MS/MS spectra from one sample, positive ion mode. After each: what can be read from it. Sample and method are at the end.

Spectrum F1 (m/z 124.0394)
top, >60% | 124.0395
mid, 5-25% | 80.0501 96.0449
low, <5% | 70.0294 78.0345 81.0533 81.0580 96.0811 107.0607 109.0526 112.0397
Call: Ion formula C6H6NO2+; adduct and structure open. Class: Pyridines and derivatives. RT 2.9 min.
Annotated peaks: 124.0395 precursor; 96.0449 C5H6NO+; 80.0501 C5H6N+; 78.0345 C5H4N+; 70.0294 C3H4NO+

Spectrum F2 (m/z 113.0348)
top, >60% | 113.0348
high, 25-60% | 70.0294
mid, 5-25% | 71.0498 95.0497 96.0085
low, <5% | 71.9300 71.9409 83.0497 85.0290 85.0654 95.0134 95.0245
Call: Ion C4H5N2O2+, likely [M+H]+ of C4H4N2O2; structure open. RT 3.0 min.
Annotated peaks: 113.0348 precursor; 96.0085 C4H2NO2+; 95.0245 C4H3N2O+; 70.0294 C3H4NO+
Chance of each structure for C4H4N2O2 [M+H]+: Uracil, O=c1cc[nH]c(=O)[nH]1 0.38; none of these 0.62

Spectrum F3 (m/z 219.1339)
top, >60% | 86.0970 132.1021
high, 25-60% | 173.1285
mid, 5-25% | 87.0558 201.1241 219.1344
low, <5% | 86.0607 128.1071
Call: Ion C9H19N2O4+, likely [M+H]+ of C9H18N2O4; structure open. RT 3.0 min.
Annotated peaks: 219.1344 precursor; 201.1241 C9H17N2O3+; 173.1285 C8H17N2O2+; 132.1021 C6H14NO2+; 128.1071 C7H14NO+; 87.0558 C3H7N2O+; 86.0970 C5H12N+
Chance of each structure for C9H18N2O4 [M+H]+: Serylleucine, CC(C)CC(NC(=O)C(N)CO)C(=O)O 0.30; Ser-Ile, CCC(C)C(NC(=O)C(N)CO)C(=O)O 0.06; none of these 0.64

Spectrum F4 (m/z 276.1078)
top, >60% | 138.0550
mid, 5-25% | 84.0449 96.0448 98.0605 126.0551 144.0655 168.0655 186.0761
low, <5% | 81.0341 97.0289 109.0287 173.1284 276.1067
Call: Ion formula C11H18NO7+; adduct and structure open. Class: Organooxygen compounds. RT 3.0 min.
Annotated peaks: 276.1067 precursor; 186.0761 C8H12NO4+; 168.0655 C8H10NO3+; 144.0655 C6H10NO3+; 138.0550 C7H8NO2+; 126.0551 C6H8NO2+; 98.0605 C5H8NO+; 96.0448 C5H6NO+; 84.0449 C4H6NO+

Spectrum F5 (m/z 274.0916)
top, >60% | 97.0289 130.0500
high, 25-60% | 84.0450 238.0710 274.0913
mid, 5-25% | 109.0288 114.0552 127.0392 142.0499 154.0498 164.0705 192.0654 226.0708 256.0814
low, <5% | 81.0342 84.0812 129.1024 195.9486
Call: Ion formula C11H16NO7+; adduct and structure open. Class: Carboxylic acids and derivatives. RT 3.0 min.
Annotated peaks: 274.0913 precursor; 256.0814 C11H14NO6+; 238.0710 C11H12NO5+; 226.0708 C10H12NO5+; 192.0654 C10H10NO3+; 164.0705 C9H10NO2+; 154.0498 C7H8NO3+; 142.0499 C6H8NO3+; 130.0500 C5H8NO3+; 127.0392 C6H7O3+; 114.0552 C5H8NO2+; 109.0288 C6H5O2+; 97.0289 C5H5O2+; 84.0812 C5H10N+; 84.0450 C4H6NO+; 81.0342 C5H5O+
Chance of each structure for C11H17NO8 [M+H-H2O]+: N-Fructosyl pyroglutamate, O=C(O)C1CCC(=O)N1CC1(O)OC(CO)C(O)C1O 0.12; O=C(O)C1CCC(=O)N1CC1(O)OCC(O)C(O)C1O 0.07; O=C(CN1C(=O)CCC1C(=O)O)C(O)C(O)C(O)CO 0.04; none of these 0.77

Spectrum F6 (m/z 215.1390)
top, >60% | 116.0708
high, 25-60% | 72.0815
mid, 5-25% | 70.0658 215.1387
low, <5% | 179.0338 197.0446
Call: C10H18N2O3, seen as [M+H]+. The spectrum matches Valylproline, CC(C)C(N)C(=O)N1CCCC1C(=O)O (MSI level 2). Compound class: Carboxylic acids and derivatives. RT 3.0 min.
Annotated peaks: 215.1387 precursor; 116.0708 C5H10NO2+ from *N1CCCC1C(=O)O; 72.0815 C4H10N+ valine immonium; 70.0658 C4H8N+ pyrrolinium (proline/pyrrolidine immonium)

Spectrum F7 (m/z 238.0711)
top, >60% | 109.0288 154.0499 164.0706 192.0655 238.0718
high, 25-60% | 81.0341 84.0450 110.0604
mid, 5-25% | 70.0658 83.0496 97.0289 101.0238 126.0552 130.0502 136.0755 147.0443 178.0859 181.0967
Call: Ion formula C11H12NO5+; adduct and structure open. Class: Carboxylic acids and derivatives. May be an in-source fragment of F5. RT 3.0 min.
Annotated peaks: 238.0718 precursor; 192.0655 C10H10NO3+; 164.0706 C9H10NO2+; 154.0499 C7H8NO3+; 147.0443 C9H7O2+; 136.0755 C8H10NO+; 130.0502 C5H8NO3+; 126.0552 C6H8NO2+; 110.0604 C6H8NO+; 109.0288 C6H5O2+; 101.0238 C4H5O3+; 97.0289 C5H5O2+; 84.0450 C4H6NO+; 83.0496 C5H7O+; 81.0341 C5H5O+; 70.0658 C4H8N+

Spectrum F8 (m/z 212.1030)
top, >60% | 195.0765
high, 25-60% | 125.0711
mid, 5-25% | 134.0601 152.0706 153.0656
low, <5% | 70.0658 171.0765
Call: Ion C9H14N3O3+, likely [M+H]+ of C9H13N3O3; structure open. RT 3.1 min.
Annotated peaks: 195.0765 C9H11N2O3+; 153.0656 C7H9N2O2+; 152.0706 C8H10NO2+; 134.0601 C8H8NO+; 125.0711 C6H9N2O+; 70.0658 C4H8N+
Chance of each structure for C9H13N3O3 [M+H]+: NC(=O)CC1NC(=O)C2CCCN2C1=O (in silico) 0.11; none of these 0.89

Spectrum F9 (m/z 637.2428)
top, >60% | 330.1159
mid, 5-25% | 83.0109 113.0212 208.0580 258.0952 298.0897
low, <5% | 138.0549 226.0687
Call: Ion formula C24H42N2NaO16+; adduct and structure open. Class: Organooxygen compounds. RT 3.1 min.
Annotated peaks: 330.1159 C12H21NNaO8+; 298.0897 C11H17NNaO7+; 258.0952 C9H17NNaO6+; 208.0580 C8H11NNaO4+; 113.0212 C3H6NaO3+; 83.0109 C2H4NaO2+

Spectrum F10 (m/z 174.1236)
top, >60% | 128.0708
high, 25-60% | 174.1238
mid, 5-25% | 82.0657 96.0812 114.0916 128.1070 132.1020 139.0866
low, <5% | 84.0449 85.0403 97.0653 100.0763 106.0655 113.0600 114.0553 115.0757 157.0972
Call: Ion C7H16N3O2+, likely [M+H]+ of C7H15N3O2; structure open. RT 3.1 min.
Annotated peaks: 174.1238 precursor; 157.0972 C7H13N2O2+; 139.0866 C7H11N2O+; 132.1020 C6H14NO2+; 128.0708 C6H10NO2+; 114.0916 C6H12NO+; 113.0600 C6H9O2+; 96.0812 C6H10N+; 82.0657 C5H8N+

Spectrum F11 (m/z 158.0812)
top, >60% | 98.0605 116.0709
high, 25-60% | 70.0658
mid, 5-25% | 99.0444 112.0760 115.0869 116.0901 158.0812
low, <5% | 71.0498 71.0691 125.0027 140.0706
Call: Ion formula C7H12NO3+; adduct and structure open. RT 3.1 min.
Annotated peaks: 158.0812 precursor; 116.0709 C5H10NO2+; 112.0760 C6H10NO+; 99.0444 C5H7O2+; 98.0605 C5H8NO+; 70.0658 C4H8N+

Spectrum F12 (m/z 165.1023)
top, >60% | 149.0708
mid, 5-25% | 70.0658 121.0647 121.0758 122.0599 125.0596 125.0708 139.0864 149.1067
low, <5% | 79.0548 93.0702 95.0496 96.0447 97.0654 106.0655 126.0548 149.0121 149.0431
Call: Ion formula C9H13N2O+; adduct and structure open. RT 3.2 min.
Annotated peaks: 149.0708 C8H9N2O+; 139.0864 C7H11N2O+; 125.0708 C6H9N2O+; 122.0599 C7H8NO+; 121.0758 C7H9N2+; 121.0647 C8H9O+; 106.0655 C7H8N+; 97.0654 C6H9O+; 95.0496 C6H7O+; 93.0702 C7H9+; 70.0658 C4H8N+

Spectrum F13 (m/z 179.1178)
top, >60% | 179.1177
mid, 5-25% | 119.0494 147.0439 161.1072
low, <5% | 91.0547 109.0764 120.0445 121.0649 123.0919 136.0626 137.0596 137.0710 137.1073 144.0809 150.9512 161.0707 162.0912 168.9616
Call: Ion formula C10H15N2O+; adduct and structure open. RT 3.2 min.
Annotated peaks: 179.1177 precursor; 162.0912 C10H12NO+; 161.1072 C10H13N2+; 144.0809 C10H10N+; 137.1073 C8H13N2+; 137.0710 C7H9N2O+; 123.0919 C7H11N2+; 121.0649 C8H9O+; 120.0445 C7H6NO+; 119.0494 C8H7O+; 109.0764 C6H9N2+; 91.0547 C7H7+

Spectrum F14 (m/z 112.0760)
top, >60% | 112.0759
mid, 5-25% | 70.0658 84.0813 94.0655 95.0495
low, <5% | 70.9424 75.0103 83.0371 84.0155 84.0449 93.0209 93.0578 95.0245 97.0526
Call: Ion formula C6H10NO+; adduct and structure open. RT 3.2 min.
Annotated peaks: 112.0759 precursor; 95.0495 C6H7O+; 94.0655 C6H8N+; 84.0813 C5H10N+; 84.0449 C4H6NO+; 70.0658 C4H8N+

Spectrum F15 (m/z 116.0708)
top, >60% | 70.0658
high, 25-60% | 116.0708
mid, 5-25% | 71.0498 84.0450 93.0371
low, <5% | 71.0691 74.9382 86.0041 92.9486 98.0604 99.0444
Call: Ion formula C5H10NO2+; adduct and structure open. RT 3.2 min.
Annotated peaks: 116.0708 precursor; 84.0450 C4H6NO+; 71.0498 C4H7O+; 70.0658 C4H8N+

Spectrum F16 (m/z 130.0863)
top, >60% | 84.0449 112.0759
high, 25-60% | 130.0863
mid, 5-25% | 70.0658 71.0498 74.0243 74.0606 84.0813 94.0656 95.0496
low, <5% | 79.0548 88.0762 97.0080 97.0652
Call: Ion formula C6H12NO2+; adduct and structure open. RT 3.3 min.
Annotated peaks: 130.0863 precursor; 112.0759 C6H10NO+; 95.0496 C6H7O+; 94.0656 C6H8N+; 88.0762 C4H10NO+; 84.0813 C5H10N+; 84.0449 C4H6NO+; 74.0606 C3H8NO+; 74.0243 C2H4NO2+; 71.0498 C4H7O+; 70.0658 C4H8N+
Chance of each structure for C6H11NO2 [M+H]+: vigabatrin, C=CC(N)CCC(=O)O 0.16; 5-hydroxy-3-iminohexan-2-one, CC(=O)C(=N)CC(C)O 0.05; none of these 0.79

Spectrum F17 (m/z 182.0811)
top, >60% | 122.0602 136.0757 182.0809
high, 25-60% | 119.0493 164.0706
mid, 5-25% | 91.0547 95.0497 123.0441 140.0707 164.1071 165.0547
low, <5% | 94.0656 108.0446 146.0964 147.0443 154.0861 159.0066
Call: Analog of Hydroxyphenyllactic acid (O=C(O)C(O)Cc1ccc(O)cc1); mass difference -0.9840, +HN -O. Ion C9H12NO3+, neutral C9H11NO3. The link is tentative. RT 3.3 min.
Annotated peaks: 182.0809 precursor; 165.0547 C9H9O3+; 164.0706 C9H10NO2+; 147.0443 C9H7O2+; 136.0757 C8H10NO+; 123.0441 C7H7O2+; 122.0602 C7H8NO+; 119.0493 C8H7O+; 95.0497 C6H7O+; 94.0656 C6H8N+; 91.0547 C7H7+

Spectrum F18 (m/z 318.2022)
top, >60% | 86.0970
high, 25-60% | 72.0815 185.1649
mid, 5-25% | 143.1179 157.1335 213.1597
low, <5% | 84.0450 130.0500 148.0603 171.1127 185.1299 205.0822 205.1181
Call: Ion C14H28N3O5+, likely [M+H]+ of C14H27N3O5; structure open. RT 3.3 min.
Annotated peaks: 213.1597 C11H21N2O2+; 185.1649 C10H21N2O+; 157.1335 C8H17N2O+; 148.0603 C5H10NO4+; 143.1179 C7H15N2O+; 86.0970 C5H12N+; 72.0815 C4H10N+
Chance of each structure for C14H27N3O5 [M+H]+: Val-Ile-Ser, CCC(C)C(NC(=O)C(N)C(C)C)C(=O)NC(CO)C(=O)O 0.13; Val-Leu-Ser, CC(C)CC(NC(=O)C(N)C(C)C)C(=O)NC(CO)C(=O)O 0.06; Ile-Val-Ser, CCC(C)C(N)C(=O)NC(C(=O)NC(CO)C(=O)O)C(C)C 0.06; Leu-Val-Ser, CC(C)CC(N)C(=O)NC(C(=O)NC(CO)C(=O)O)C(C)C 0.03; none of these 0.72

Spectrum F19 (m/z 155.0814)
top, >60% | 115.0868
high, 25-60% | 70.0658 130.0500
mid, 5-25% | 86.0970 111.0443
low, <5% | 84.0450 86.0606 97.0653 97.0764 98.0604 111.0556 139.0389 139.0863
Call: Ion formula C7H11N2O2+; adduct and structure open. RT 3.4 min.
Annotated peaks: 111.0443 C6H7O2+; 86.0606 C4H8NO+; 70.0658 C4H8N+

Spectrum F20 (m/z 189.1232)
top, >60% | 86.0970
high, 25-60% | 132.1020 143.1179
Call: Ion C8H17N2O3+, likely [M+H]+ of C8H16N2O3; structure open. Class: Carboxylic acids and derivatives. RT 3.4 min.
Annotated peaks: 143.1179 C7H15N2O+; 132.1020 C6H14NO2+; 86.0970 C5H12N+
Chance of each structure for C8H16N2O3 [M+H]+: Gly-Ile, CCC(C)C(NC(=O)CN)C(=O)O 0.16; Gly-Leu, CC(C)CC(NC(=O)CN)C(=O)O 0.12; none of these 0.72

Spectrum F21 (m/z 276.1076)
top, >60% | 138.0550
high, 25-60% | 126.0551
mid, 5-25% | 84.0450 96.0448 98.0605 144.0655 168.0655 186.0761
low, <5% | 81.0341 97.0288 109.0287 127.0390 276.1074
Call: Ion formula C11H18NO7+; adduct and structure open. Class: Organooxygen compounds. RT 3.4 min.
Annotated peaks: 276.1074 precursor; 186.0761 C8H12NO4+; 168.0655 C8H10NO3+; 144.0655 C6H10NO3+; 138.0550 C7H8NO2+; 126.0551 C6H8NO2+; 98.0605 C5H8NO+; 96.0448 C5H6NO+; 84.0450 C4H6NO+

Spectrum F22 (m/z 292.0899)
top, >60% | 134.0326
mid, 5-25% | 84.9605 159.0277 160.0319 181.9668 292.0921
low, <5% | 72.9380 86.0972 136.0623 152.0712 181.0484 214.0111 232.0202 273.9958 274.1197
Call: Unassigned. RT 3.4 min.

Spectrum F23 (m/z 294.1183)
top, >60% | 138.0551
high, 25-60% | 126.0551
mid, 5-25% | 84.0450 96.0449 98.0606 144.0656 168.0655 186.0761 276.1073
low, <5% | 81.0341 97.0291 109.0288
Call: [M+H]+ of N-Acetylmuramic Acid (C11H19NO8); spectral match. CC(O)=NC1C(O)OC(CO)C(O)C1OC(C)C(=O)O. RT 3.5 min.
Annotated peaks: 186.0761 C8H12NO4+; 168.0655 C8H10NO3+; 144.0656 C6H10NO3+; 138.0551 C7H8NO2+; 126.0551 C6H8NO2+; 109.0288 C6H5O2+; 98.0606 C5H8NO+; 97.0291 C5H5O2+; 96.0449 C5H6NO+; 84.0450 C4H6NO+; 81.0341 C5H5O+

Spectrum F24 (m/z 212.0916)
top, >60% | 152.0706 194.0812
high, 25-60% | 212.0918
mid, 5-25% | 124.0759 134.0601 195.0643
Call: Ion C10H14NO4+, likely [M+H]+ of C10H13NO4; structure open. RT 3.5 min.
Annotated peaks: 212.0918 precursor; 194.0812 C10H12NO3+; 152.0706 C8H10NO2+; 134.0601 C8H8NO+; 124.0759 C7H10NO+
Chance of each structure for C10H13NO4 [M+H]+: CC(=O)OCc1c(CO)cnc(C)c1O 0.08; CC(=O)OCc1cnc(C)c(O)c1CO (in silico) 0.03; none of these 0.89

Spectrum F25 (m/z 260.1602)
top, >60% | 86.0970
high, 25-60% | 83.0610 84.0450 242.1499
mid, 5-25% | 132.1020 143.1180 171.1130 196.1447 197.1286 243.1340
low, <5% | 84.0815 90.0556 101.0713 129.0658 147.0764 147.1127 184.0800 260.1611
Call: Ion C11H22N3O4+, likely [M+H]+ of C11H21N3O4; structure open. Class: Carboxylic acids and derivatives. RT 3.5 min.
Annotated peaks: 260.1611 precursor; 243.1340 C11H19N2O4+; 242.1499 C11H20N3O3+; 197.1286 C10H17N2O2+; 196.1447 C10H18N3O+; 171.1130 C8H15N2O2+; 147.0764 C5H11N2O3+; 143.1180 C7H15N2O+; 132.1020 C6H14NO2+; 101.0713 C4H9N2O+; 86.0970 C5H12N+; 84.0450 C4H6NO+; 83.0610 C4H7N2+
Chance of each structure for C11H21N3O4 [M+H]+: Gln-Ile, CCC(C)C(NC(=O)C(N)CCC(N)=O)C(=O)O 0.13; Gln-Leu, CC(C)CC(NC(=O)C(N)CCC(N)=O)C(=O)O 0.04; none of these 0.83

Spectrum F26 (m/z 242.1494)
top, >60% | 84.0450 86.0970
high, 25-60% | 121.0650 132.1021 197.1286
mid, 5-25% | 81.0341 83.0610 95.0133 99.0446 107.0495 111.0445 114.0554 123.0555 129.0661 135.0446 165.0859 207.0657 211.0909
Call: Ion formula probably C11H20N3O3+. This ion alone may not settle the call. Co-elutes with F25, which gives this ion as a fragment: possibly formed in the source. RT 3.5 min.
Annotated peaks: 197.1286 C10H17N2O2+; 135.0446 C8H7O2+; 132.1021 C6H14NO2+; 129.0661 C5H9N2O2+; 123.0555 C6H7N2O+; 121.0650 C8H9O+; 114.0554 C5H8NO2+; 111.0445 C6H7O2+; 107.0495 C7H7O+; 99.0446 C5H7O2+; 95.0133 C5H3O2+; 86.0970 C5H12N+; 84.0450 C4H6NO+; 83.0610 C4H7N2+; 81.0341 C5H5O+

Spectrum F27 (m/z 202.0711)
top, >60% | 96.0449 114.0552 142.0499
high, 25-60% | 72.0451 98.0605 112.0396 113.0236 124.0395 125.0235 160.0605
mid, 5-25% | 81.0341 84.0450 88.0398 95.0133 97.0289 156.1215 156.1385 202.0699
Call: Ion formula C8H12NO5+; adduct and structure open. RT 3.5 min.
Annotated peaks: 202.0699 precursor; 160.0605 C6H10NO4+; 142.0499 C6H8NO3+; 125.0235 C6H5O3+; 124.0395 C6H6NO2+; 114.0552 C5H8NO2+; 113.0236 C5H5O3+; 112.0396 C5H6NO2+; 98.0605 C5H8NO+; 97.0289 C5H5O2+; 96.0449 C5H6NO+; 95.0133 C5H3O2+; 88.0398 C3H6NO2+; 84.0450 C4H6NO+; 81.0341 C5H5O+; 72.0451 C3H6NO+

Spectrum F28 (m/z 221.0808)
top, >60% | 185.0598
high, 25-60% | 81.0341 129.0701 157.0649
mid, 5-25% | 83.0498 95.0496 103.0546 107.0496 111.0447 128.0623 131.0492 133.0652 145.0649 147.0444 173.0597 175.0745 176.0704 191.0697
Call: Ion formula C12H13O4+; adduct and structure open. RT 3.5 min.
Annotated peaks: 191.0697 C11H11O3+; 185.0598 C12H9O2+; 173.0597 C11H9O2+; 157.0649 C11H9O+; 147.0444 C9H7O2+; 145.0649 C10H9O+; 133.0652 C9H9O+; 131.0492 C9H7O+; 129.0701 C10H9+; 128.0623 C10H8+•; 111.0447 C6H7O2+; 107.0496 C7H7O+; 103.0546 C8H7+; 95.0496 C6H7O+; 83.0498 C5H7O+; 81.0341 C5H5O+

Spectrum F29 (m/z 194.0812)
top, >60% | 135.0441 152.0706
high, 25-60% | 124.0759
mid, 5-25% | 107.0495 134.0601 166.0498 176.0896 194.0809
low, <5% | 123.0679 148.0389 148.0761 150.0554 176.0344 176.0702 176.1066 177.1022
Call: Ion formula C10H12NO3+; adduct and structure open. RT 3.6 min.
Annotated peaks: 194.0809 precursor; 176.0702 C10H10NO2+; 166.0498 C8H8NO3+; 152.0706 C8H10NO2+; 135.0441 C8H7O2+; 134.0601 C8H8NO+; 124.0759 C7H10NO+; 107.0495 C7H7O+

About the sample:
Source: Streptomyces sp. 11-1-2
Acquired on: Q Exactive
Medium: modified maltose-yeast extract-malt extract agar
Material: agar culture ethyl acetate extract
Strain: 11-1-2
Genotype: wild type
Time: 14 days
Title: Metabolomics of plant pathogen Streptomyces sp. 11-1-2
